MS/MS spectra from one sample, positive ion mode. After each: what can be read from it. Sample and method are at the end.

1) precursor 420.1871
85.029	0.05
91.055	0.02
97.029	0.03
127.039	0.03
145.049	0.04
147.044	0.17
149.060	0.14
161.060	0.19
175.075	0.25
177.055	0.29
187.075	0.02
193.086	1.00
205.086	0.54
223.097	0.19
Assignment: Main product ions: 205.086 C12H13O3+, 193.086 C11H13O3+, 177.055 C10H9O3+. Ion C18H30NO10+, likely [M+NH4]+ of C18H26O10; structure open. It comes off at 3.8 min.

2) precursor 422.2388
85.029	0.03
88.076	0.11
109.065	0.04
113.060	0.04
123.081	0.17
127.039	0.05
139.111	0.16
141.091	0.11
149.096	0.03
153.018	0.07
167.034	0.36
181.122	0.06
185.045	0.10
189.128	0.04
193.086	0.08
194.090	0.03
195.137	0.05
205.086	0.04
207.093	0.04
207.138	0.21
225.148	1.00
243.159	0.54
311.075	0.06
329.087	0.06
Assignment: Main product ions: 243.159 C13H23O4+, 225.148 C13H21O3+, 207.138 C13H19O2+, 167.034 C8H7O4+. Ion C19H36NO9+, likely [M+NH4]+ of C19H32O9; structure open. It comes off at 3.8 min.

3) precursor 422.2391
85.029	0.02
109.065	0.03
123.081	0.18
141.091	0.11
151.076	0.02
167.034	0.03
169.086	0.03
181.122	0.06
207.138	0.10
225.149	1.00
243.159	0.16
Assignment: Ion C19H36NO9+, likely [M+NH4]+ of C19H32O9; structure open. It comes off at 3.7 min.

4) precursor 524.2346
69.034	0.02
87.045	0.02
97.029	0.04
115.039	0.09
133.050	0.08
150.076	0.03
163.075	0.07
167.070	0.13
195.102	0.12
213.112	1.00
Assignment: Ion C22H38NO13+, likely [M+NH4]+ of C22H34O13; structure open. It comes off at 3.8 min.
Structure candidates for C22H34O13 [M+NH4]+, most likely first: COc1cc(CCCO)cc(OC)c1OC1OC(COC2OCC(O)C(O)C2O)C(O)C(O)C1O (in silico), p=14%; none of these, p=86%

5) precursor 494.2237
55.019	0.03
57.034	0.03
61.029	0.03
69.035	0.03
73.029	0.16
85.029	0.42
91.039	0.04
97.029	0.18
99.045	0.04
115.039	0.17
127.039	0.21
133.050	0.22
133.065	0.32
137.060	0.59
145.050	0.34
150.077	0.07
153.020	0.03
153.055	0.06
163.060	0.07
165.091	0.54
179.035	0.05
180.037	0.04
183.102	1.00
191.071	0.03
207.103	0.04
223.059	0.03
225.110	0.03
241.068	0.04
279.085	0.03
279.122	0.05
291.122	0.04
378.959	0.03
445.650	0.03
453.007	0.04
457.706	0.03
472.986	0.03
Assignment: Main product ions: 183.102 C10H15O3+, 165.091 C10H13O2+, 145.050 C6H9O4+, 137.060 C8H9O2+, 133.065 C9H9O+, 85.029 C4H5O2+. Ion C21H36NO12+, likely [M+NH4]+ of C21H32O12; structure open. It comes off at 3.7 min.
Structure candidates for C21H32O12 [M+NH4]+, most likely first: COc1cc(CCCO)ccc1OC1OC(COC2OCC(O)C(O)C2O)C(O)C(O)C1O (in silico), p=17%; none of these, p=83%

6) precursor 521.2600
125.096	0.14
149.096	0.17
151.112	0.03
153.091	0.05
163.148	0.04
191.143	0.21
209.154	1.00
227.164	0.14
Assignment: Main product ions: 209.154 C13H21O2+, 191.143 C13H19O+. Ion formula C24H41O12+; adduct and structure open. It comes off at 3.8 min.

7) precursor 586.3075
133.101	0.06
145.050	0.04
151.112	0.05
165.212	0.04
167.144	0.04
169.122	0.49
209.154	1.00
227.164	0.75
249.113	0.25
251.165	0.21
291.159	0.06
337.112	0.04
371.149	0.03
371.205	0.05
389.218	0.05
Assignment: Ion C25H48NO14+, likely [M+NH4]+ of C25H44O14; structure open. It comes off at 3.8 min.

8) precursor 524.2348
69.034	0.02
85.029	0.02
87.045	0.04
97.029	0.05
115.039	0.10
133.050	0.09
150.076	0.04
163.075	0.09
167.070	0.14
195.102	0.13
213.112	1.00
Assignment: Ion C22H38NO13+, likely [M+NH4]+ of C22H34O13; structure open. It comes off at 3.8 min.
Structure candidates for C22H34O13 [M+NH4]+, most likely first: COc1cc(CCCO)cc(OC)c1OC1OC(COC2OCC(O)C(O)C2O)C(O)C(O)C1O (in silico), p=14%; none of these, p=86%

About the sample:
Organism or sample type: Neolitsea sericea
Acquired on: Orbitrap Fusion
Sample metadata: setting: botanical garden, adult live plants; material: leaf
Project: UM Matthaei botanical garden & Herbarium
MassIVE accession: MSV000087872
